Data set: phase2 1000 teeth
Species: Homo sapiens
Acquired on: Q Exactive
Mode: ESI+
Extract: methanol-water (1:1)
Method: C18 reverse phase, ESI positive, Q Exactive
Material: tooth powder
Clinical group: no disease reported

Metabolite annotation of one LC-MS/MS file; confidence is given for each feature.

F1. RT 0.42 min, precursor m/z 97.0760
97.0760 Th, 1000 <precursor>;
82.0526 Th, 34;
80.0496 Th, 15 <C5H6N+ (NH3 lost)>;
80.0131 Th, 7;
86.0064 Th, 7
Call: The ion is C5H9N2+.

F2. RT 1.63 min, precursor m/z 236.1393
236.1395 Th, 1000 <precursor>;
139.0866 Th, 251 <C7H11N2O+ (C5H7NO lost)>;
159.0653 Th, 123;
177.1018 Th, 20 <C10H13N2O+ (C2H5NO lost)>;
191.1179 Th, 20 <C11H15N2O+ (CH3NO lost)>;
219.1487 Th, 19;
218.1312 Th, 18;
84.0809 Th, 18 <C5H10N+ (C7H8N2O2 lost)>;
219.1141 Th, 17;
111.0917 Th, 16 <C6H11N2+ (C6H7NO2 lost)>;
191.1000 Th, 16;
113.0595 Th, 15 <C6H9O2+ (C6H9N3 lost)>;
125.0712 Th, 13 <C6H9N2O+ (C6H9NO lost)>;
98.0598 Th, 13 <C5H8NO+ (C7H10N2O lost)>;
110.0713 Th, 13 <C5H8N3+ (C7H10O2 lost)>;
165.1022 Th, 12 <C9H13N2O+ (C3H5NO lost)>;
163.0867 Th, 11 <C9H11N2O+ (C3H7NO lost)>;
190.0857 Th, 11 <C11H12NO2+ (CH6N2 lost)>;
137.0710 Th, 10 <C7H9N2O+ (C5H9NO lost)>;
208.1449 Th, 10;
195.1130 Th, 6;
165.0662 Th, 6
Call: The ion is C12H18N3O2+.

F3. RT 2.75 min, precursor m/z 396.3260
396.3262 Th, 1000 <precursor>;
100.1121 Th, 430 <C6H14N+>;
91.0543 Th, 211 <C7H7+>;
304.2632 Th, 193 <C20H34NO+ (C7H8 lost)>;
86.0965 Th, 112 <C5H12N+>;
284.2011 Th, 34 <C19H26NO+ (C8H16 lost)>;
192.1382 Th, 25 <C12H18NO+>;
99.1046 Th, 9
Call: Likely formula C27H42NO ([M]+, ion C27H42NO+). Likely class: Benzene and substituted derivatives.
Structure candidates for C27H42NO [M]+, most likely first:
CC[N+](CC)(CCOc1ccc(C(C)(C)CC(C)(C)C)cc1)Cc1ccccc1 0.50
octafonium, CC[N+](CC)(CCOc1ccc(CC(C)(C)CC(C)C)cc1)Cc1ccccc1 0.23
something else 0.27

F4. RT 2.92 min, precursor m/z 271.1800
84.0809 Th, 1000 <C5H10N+ (C12H13NO lost)>;
160.1122 Th, 474 <C11H14N+ (C6H9NO lost)>;
271.1812 Th, 199 <precursor>;
119.0491 Th, 89 <C8H7O+ (C9H16N2 lost)>;
91.0541 Th, 64 <C7H7+ (C10H16N2O lost)>;
188.1073 Th, 58 <C12H14NO+ (C5H9N lost)>;
132.0804 Th, 54 <C9H10N+ (C8H13NO lost)>;
207.0331 Th, 34;
254.1775 Th, 29;
225.1390 Th, 26
Call: C17H23N2O+ fits the precursor and fragments; [M+H]+ of C17H22N2O. Structure not assigned.

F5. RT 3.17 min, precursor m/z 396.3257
396.3259 Th, 1000 <precursor>;
100.1120 Th, 493 <C6H14N+>;
91.0542 Th, 206 <C7H7+>;
304.2626 Th, 196 <C20H34NO+ (C7H8 lost)>;
86.0965 Th, 87 <C5H12N+>;
284.2004 Th, 43 <C19H26NO+ (C8H16 lost)>;
192.1383 Th, 26 <C12H18NO+>
Call: Likely formula C27H42NO ([M]+, ion C27H42NO+). Likely class: Benzene and substituted derivatives.
Structure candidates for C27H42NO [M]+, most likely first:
CC[N+](CC)(CCOc1ccc(C(C)(C)CC(C)(C)C)cc1)Cc1ccccc1 0.50
octafonium, CC[N+](CC)(CCOc1ccc(CC(C)(C)CC(C)C)cc1)Cc1ccccc1 0.23
something else 0.27
